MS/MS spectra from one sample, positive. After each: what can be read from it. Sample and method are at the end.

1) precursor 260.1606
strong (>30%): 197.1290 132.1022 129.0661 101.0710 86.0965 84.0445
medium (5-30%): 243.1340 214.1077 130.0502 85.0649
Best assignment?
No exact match. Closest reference: gamma-Glutamylleucine, CC(C)CC(NC(=O)CCC(N)C(=O)O)C(=O)O ([M+H]+ 261.1445), shifted by -0.9840 (+HN -O). 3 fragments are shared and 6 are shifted. Ion C11H22N3O4+, neutral C11H21N3O4. Treat the relationship as a lead only. tR 0.8 min.

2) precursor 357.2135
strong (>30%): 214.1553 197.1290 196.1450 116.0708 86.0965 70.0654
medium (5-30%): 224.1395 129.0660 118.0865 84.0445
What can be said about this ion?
Likely formula C16H28N4O5 ([M+H]+, ion C16H29N4O5+). Estimated probability 0.96. tR 1.8 min.
Candidates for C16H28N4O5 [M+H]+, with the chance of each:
0.46 Gln-Leu-Pro, CC(C)CC(NC(=O)C(N)CCC(N)=O)C(=O)N1CCCC1C(=O)O
0.12 Gln-Ile-Pro, CCC(C)C(NC(=O)C(N)CCC(N)=O)C(=O)N1CCCC1C(=O)O
0.42 other

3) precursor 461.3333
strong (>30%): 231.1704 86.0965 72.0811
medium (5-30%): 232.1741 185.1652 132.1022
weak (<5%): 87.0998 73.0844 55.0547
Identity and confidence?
The ion is C22H45N4O6+. Class: Carboxylic acids and derivatives. Estimated probability 0.98. tR 0.9 min.

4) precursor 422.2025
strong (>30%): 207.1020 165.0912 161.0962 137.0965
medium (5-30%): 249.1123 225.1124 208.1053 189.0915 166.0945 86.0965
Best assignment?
Likely formula C18H28O10 ([M+NH4]+, ion C18H32NO10+). Estimated probability 0.99. tR 2.8 min.

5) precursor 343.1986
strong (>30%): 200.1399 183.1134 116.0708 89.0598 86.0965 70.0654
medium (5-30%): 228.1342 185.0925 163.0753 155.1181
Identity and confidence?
Likely formula C15H26N4O5 ([M+H]+, ion C15H27N4O5+). Class: Carboxylic acids and derivatives. Estimated probability 0.96. tR 1.7 min.
Candidates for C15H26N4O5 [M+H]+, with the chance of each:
0.11 Asn-Ile-Pro, CCC(C)C(NC(=O)C(N)CC(N)=O)C(=O)N1CCCC1C(=O)O
0.06 Asn-Leu-Pro, CC(C)CC(NC(=O)C(N)CC(N)=O)C(=O)N1CCCC1C(=O)O
0.83 other

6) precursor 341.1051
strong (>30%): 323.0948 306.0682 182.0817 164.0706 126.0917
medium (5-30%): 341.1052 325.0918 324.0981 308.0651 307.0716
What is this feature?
Likely formula C19H17ClN2O2 ([M+H]+, ion C19H18ClN2O2+). Estimated probability 0.74. tR 2.8 min.

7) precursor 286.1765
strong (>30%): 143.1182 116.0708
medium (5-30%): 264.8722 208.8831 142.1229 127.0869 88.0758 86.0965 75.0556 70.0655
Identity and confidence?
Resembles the [M+H]+ spectrum of H-Ile-Pro-OH (CCC(C)C(N)C(=O)N1CCCC1C(=O)O, m/z 229.1547); the precursor differs by +C2H3NO. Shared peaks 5, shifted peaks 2. Likely C13H23N3O4, observed as [M+H]+. The link is tentative. tR 1.6 min.

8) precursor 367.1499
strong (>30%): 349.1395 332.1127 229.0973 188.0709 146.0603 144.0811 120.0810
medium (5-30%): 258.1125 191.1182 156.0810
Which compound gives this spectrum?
Likely formula C17H22N2O7 ([M+H]+, ion C17H23N2O7+). Estimated probability 0.98. tR 0.9 min.
Candidates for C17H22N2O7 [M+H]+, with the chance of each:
0.09 1-beta-D-Glucopyranosyl-L-tryptophan, NC(Cc1cn(C2OC(CO)C(O)C(O)C2O)c2ccccc12)C(=O)O
0.06 Tryptophan 2-C-mannoside, NC(Cc1c(C2OC(CO)C(O)C(O)C2O)[nH]c2ccccc12)C(=O)O
0.85 other

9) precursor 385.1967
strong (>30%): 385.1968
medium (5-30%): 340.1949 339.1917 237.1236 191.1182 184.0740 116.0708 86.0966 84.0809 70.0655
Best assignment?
Ion formula probably C18H29N2O7+. Estimated probability 0.60. tR 1.1 min.

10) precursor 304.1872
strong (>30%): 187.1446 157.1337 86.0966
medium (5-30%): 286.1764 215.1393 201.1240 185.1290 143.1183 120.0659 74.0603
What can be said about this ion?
Likely formula C13H25N3O5 ([M+H]+, ion C13H26N3O5+). Class: Polypeptides. Estimated probability 0.99. tR 0.6 min.
Candidates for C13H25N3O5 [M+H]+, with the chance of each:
0.24 Ile-Ala-Thr, CCC(C)C(N)C(=O)NC(C)C(=O)NC(C(=O)O)C(C)O
0.06 Leu-Ala-Thr, CC(C)CC(N)C(=O)NC(C)C(=O)NC(C(=O)O)C(C)O
0.70 other

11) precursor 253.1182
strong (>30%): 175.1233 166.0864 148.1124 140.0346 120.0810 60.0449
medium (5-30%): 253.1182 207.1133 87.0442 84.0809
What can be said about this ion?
[M+H]+ of C12H16N2O4. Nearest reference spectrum Ser-phe, NC(CO)C(=O)NC(Cc1ccccc1)C(=O)O; the fit is partial, so an isomer is as likely. Class: Organic acids and derivatives > Carboxylic acids and derivatives. tR 0.8 min.

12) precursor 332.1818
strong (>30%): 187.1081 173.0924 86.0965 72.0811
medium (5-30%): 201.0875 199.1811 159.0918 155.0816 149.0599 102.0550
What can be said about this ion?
Likely formula C14H25N3O6 ([M+H]+, ion C14H26N3O6+). Estimated probability 0.96. tR 1.0 min.

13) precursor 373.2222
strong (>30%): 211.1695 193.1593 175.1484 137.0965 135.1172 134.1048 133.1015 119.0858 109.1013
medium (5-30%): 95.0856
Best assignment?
Level 2: C19H32O7 | [M+H]+ | C(O)C1OC(OC(C)CCC2=C(C)CC(=O)CC2(C)C)C(O)C(O)C1O Could also be 2-Cyclohexen-1-one, 3-[3-(beta-D-glucopyranosyloxy)butyl]-2,4,4-trimethyl- (CC(CC=C1C(C)C(=O)CCC1(C)C)OC1OC(CO)C(O)C(O)C1O). tR 2.9 min.

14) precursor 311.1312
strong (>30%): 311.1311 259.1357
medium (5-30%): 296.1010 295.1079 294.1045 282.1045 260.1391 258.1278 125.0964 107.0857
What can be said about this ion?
Desloratadine, Clc1ccc2c(c1)CCc1cccnc1C2=C1CCNCC1 or a close isomer (C19H19ClN2, [M+H]+). Estimated probability 0.96. tR 2.8 min.
Candidates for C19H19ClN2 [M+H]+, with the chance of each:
0.45 Desloratadine, Clc1ccc2c(c1)CCc1cccnc1C2=C1CCNCC1
0.10 Clc1ccc2c(n1)C(=C1CCNCC1)c1ccccc1CC2
0.06 Clc1ccc2c(c1)CC(=C1CCNCC1)c1ncccc1C2
0.04 Clc1ccnc2c1CCc1ccccc1C2=C1CCNCC1
0.04 Clc1ccc2c(c1)CCc1ccncc1C2=C1CCNCC1
0.31 other

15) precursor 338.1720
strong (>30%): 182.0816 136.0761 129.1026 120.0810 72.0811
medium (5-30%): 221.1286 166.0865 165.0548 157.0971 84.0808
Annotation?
Likely formula C16H23N3O5 ([M+H]+, ion C16H24N3O5+). Estimated probability 0.97. tR 1.1 min.
Candidates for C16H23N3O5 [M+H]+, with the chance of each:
0.19 Gly-Val-Tyr, CC(C)C(NC(=O)CN)C(=O)NC(Cc1ccc(O)cc1)C(=O)O
0.04 Val-Gly-Tyr, CC(C)C(N)C(=O)NCC(=O)NC(Cc1ccc(O)cc1)C(=O)O
0.77 other

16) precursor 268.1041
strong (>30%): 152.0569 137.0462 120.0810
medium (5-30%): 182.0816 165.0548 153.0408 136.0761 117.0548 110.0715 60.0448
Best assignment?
Likely formula C10H13N5O4 ([M+H]+, ion C10H14N5O4+). Class: Purine nucleosides. Estimated probability 0.97. tR 0.4 min.
Candidates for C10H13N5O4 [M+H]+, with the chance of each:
0.35 2'-Deoxyguanosine, N=c1nc(O)c2ncn(C3CC(O)C(CO)O3)c2[nH]1
0.65 other

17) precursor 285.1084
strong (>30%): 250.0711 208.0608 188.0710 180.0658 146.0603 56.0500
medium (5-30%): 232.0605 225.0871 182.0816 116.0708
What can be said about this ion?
The ion is C12H17N2O6+. Estimated probability 0.95. tR 0.7 min.

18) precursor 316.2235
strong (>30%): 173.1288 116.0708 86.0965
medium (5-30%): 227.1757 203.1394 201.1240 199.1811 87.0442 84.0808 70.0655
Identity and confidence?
Likely formula C15H29N3O4 ([M+H]+, ion C15H30N3O4+). Estimated probability 0.96. tR 1.6 min.

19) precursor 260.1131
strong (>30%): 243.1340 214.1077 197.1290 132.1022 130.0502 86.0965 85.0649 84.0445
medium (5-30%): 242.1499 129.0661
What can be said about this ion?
Likely formula C11H17NO6 ([M+H]+, ion C11H18NO6+). Class: Carboxylic acids and derivatives. Estimated probability 0.94. tR 0.6 min.

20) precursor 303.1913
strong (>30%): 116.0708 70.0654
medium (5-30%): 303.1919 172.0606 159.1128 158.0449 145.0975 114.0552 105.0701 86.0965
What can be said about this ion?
Ion formula probably C14H27N2O5+. Class: Carboxylic acids and derivatives. Estimated probability 0.81. tR 1.1 min.
Candidates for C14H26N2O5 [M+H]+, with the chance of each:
0.20 9-[[(1S)-4-amino-1-carboxybutyl]amino]-9-oxononanoic acid, NCCCC(NC(=O)CCCCCCCC(=O)O)C(=O)O
0.80 other

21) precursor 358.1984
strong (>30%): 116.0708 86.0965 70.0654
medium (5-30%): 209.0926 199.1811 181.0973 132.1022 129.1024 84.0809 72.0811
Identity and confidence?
Likely formula C16H27N3O6 ([M+H]+, ion C16H28N3O6+). Class: Carboxylic acids and derivatives. Estimated probability 0.96. tR 1.2 min.
Candidates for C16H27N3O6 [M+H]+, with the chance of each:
0.12 Pro-Glu-Ile, CCC(C)C(NC(=O)C(CCC(=O)O)NC(=O)C1CCCN1)C(=O)O
0.03 Glu-Ile-Pro, CCC(C)C(NC(=O)C(N)CCC(=O)O)C(=O)N1CCCC1C(=O)O
0.85 other

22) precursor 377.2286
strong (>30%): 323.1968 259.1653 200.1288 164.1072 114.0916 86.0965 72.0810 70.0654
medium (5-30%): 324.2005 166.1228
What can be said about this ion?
Likely formula C17H32N2O7 ([M+H]+, ion C17H33N2O7+). Estimated probability 0.86. tR 2.2 min.

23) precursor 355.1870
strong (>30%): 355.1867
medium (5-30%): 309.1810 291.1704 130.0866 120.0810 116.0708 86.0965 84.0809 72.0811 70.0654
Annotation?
Ion formula probably C17H27N2O6+. Estimated probability 0.70. tR 2.2 min.

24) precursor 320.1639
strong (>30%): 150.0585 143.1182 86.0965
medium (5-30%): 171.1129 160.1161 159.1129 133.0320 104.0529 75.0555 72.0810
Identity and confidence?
Likely formula C13H25N3O4S ([M+H]+, ion C13H26N3O4S+). Estimated probability 0.99. tR 2.1 min.
Candidates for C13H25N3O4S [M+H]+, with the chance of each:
0.18 Gly-Ile-Met, CCC(C)C(NC(=O)CN)C(=O)NC(CCSC)C(=O)O
0.82 other

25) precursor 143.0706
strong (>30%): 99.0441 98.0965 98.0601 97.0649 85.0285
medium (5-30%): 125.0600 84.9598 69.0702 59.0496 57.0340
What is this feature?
The ion is C7H11O3+. Estimated probability 0.99. tR 0.5 min.
Candidates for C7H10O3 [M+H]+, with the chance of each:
0.11 5-(2-oxopropyl)oxolan-2-one, CC(=O)CC1CCC(=O)O1
0.89 other

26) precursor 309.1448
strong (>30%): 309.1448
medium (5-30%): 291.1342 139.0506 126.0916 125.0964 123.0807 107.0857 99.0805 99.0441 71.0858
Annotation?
Ion formula probably C15H21N2O5+. Estimated probability 0.67. tR 2.9 min.

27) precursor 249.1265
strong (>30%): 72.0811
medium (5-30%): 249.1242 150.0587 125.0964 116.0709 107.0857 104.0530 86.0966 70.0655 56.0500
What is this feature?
Likely formula C10H20N2O3S ([M+H]+, ion C10H21N2O3S+). Class: Carboxylic acids and derivatives. Estimated probability 0.94. tR 0.6 min.
Candidates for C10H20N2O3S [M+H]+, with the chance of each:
0.10 met-val, CSCCC(N)C(=O)NC(C(=O)O)C(C)C
0.05 CSCCC(NC(=O)C(N)C(C)C)C(=O)O
0.85 other

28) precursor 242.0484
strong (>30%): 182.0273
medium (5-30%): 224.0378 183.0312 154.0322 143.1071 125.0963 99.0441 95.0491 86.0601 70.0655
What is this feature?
Likely formula C10H11NO4S ([M+H]+, ion C10H12NO4S+). Estimated probability 0.76. tR 1.9 min.

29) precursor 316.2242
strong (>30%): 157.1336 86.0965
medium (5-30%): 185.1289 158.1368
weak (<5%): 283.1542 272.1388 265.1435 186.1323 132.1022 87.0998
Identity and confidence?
Likely formula C15H29N3O4 ([M+H]+, ion C15H30N3O4+). Estimated probability 1.00. tR 2.5 min.
Candidates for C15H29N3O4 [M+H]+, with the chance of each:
0.08 Ala-Ile-Ile, CCC(C)C(NC(=O)C(NC(=O)C(C)N)C(C)CC)C(=O)O
0.06 Ala-Ile-Leu, CCC(C)C(NC(=O)C(C)N)C(=O)NC(CC(C)C)C(=O)O
0.05 Ala-Leu-Ile, CCC(C)C(NC(=O)C(CC(C)C)NC(=O)C(C)N)C(=O)O
0.03 Ala-Leu-Leu, CC(C)CC(NC(=O)C(CC(C)C)NC(=O)C(C)N)C(=O)O
0.78 other

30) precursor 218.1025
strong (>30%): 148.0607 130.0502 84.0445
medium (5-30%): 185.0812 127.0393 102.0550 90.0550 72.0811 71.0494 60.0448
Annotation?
Likely formula C9H15NO5 ([M+H]+, ion C9H16NO5+). Class: Carboxylic acids and derivatives. Estimated probability 0.94. tR 0.8 min.
Candidates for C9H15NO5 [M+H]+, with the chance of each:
0.41 2-(butanoylamino)pentanedioic acid, CCCC(=O)NC(CCC(=O)O)C(=O)O
0.59 other

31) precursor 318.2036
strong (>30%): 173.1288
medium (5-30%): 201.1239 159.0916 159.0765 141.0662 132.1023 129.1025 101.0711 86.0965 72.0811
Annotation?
Likely formula C14H27N3O5 ([M+H]+, ion C14H28N3O5+). Class: Polypeptides. Estimated probability 0.98. tR 0.8 min.
Candidates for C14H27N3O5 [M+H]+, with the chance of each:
0.16 Thr-Val-Val, CC(C)C(NC(=O)C(NC(=O)C(N)C(C)O)C(C)C)C(=O)O
0.03 Ser-Leu-Val, CC(C)CC(NC(=O)C(N)CO)C(=O)NC(C(=O)O)C(C)C
0.81 other

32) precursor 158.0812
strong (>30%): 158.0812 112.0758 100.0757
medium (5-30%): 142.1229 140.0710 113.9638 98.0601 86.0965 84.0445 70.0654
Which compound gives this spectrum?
Likely formula C7H11NO3 ([M+H]+, ion C7H12NO3+). Estimated probability 0.84. tR 0.5 min.
Candidates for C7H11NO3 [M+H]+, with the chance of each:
0.16 1-ethyl-5-oxopyrrolidine-2-carboxylic acid, CCN1C(=O)CCC1C(=O)O
0.03 N-acetylproline, CC(=O)N1CCCC1C(=O)O
0.81 other

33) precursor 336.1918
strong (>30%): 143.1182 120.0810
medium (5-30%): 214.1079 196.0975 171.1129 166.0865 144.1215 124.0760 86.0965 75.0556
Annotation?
Likely formula C17H25N3O4 ([M+H]+, ion C17H26N3O4+). Estimated probability 0.98. tR 2.8 min.
Candidates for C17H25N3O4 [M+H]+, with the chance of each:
0.49 Gly-Ile-Phe, CCC(C)C(NC(=O)CN)C(=O)NC(Cc1ccccc1)C(=O)O
0.25 Gly-Leu-Phe, CC(C)CC(NC(=O)CN)C(=O)NC(Cc1ccccc1)C(=O)O
0.26 other

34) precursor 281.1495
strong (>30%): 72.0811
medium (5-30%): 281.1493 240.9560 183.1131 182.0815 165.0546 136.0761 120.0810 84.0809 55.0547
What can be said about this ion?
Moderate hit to Val-Tyr, CC(C)C(N)C(=O)NC(Cc1ccc(O)cc1)C(=O)O; C14H20N2O4 as [M+H]+. The formula is firmer than the structure. tR 1.3 min.

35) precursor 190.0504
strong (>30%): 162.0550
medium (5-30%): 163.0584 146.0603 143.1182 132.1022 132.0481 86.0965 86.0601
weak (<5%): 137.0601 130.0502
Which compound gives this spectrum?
Likely formula C10H7NO3 ([M+H]+, ion C10H8NO3+). Class: Quinolines and derivatives. Estimated probability 0.95. tR 0.8 min.
Candidates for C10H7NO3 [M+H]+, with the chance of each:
0.30 Kynurenic acid, O=C(O)c1cc(=O)c2ccccc2[nH]1
0.09 8-hydroxy-2-quinolinecarboxylic acid, O=C(O)c1ccc2cccc(O)c2n1
0.61 other

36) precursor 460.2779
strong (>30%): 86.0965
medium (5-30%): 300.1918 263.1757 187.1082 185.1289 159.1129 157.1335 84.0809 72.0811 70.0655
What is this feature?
Likely formula C20H37N5O7 ([M+H]+, ion C20H38N5O7+). Class: Carboxylic acids and derivatives. Estimated probability 0.92. tR 2.2 min.
Candidates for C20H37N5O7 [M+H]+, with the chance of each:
0.11 CCC(C)C(NC(=O)C(NC(=O)C(N)CO)C(C)C)C(=O)NC(C)C(=O)NC(C)C(=O)O (in silico)
0.89 other

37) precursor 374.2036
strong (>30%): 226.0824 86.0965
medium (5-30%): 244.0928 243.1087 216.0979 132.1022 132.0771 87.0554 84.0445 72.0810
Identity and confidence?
Likely formula C15H27N5O6 ([M+H]+, ion C15H28N5O6+). Class: Polypeptides. Estimated probability 0.95. tR 0.7 min.
Candidates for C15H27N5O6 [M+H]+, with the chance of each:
0.08 Asn-Gln-Ile, CCC(C)C(NC(=O)C(CCC(N)=O)NC(=O)C(N)CC(N)=O)C(=O)O
0.07 Asn-Gln-Leu, CC(C)CC(NC(=O)C(CCC(N)=O)NC(=O)C(N)CC(N)=O)C(=O)O
0.85 other

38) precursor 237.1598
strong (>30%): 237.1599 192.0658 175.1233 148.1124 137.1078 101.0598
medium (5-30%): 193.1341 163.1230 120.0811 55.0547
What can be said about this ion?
Ion formula probably C13H21N2O2+. Estimated probability 0.75. tR 0.8 min.

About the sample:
Source: Homo sapiens
Mass spectrometer: Q Exactive
Study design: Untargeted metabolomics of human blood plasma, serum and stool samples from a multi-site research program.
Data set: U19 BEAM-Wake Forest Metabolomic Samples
Keywords: Serum, Plasma, Fecal
Repository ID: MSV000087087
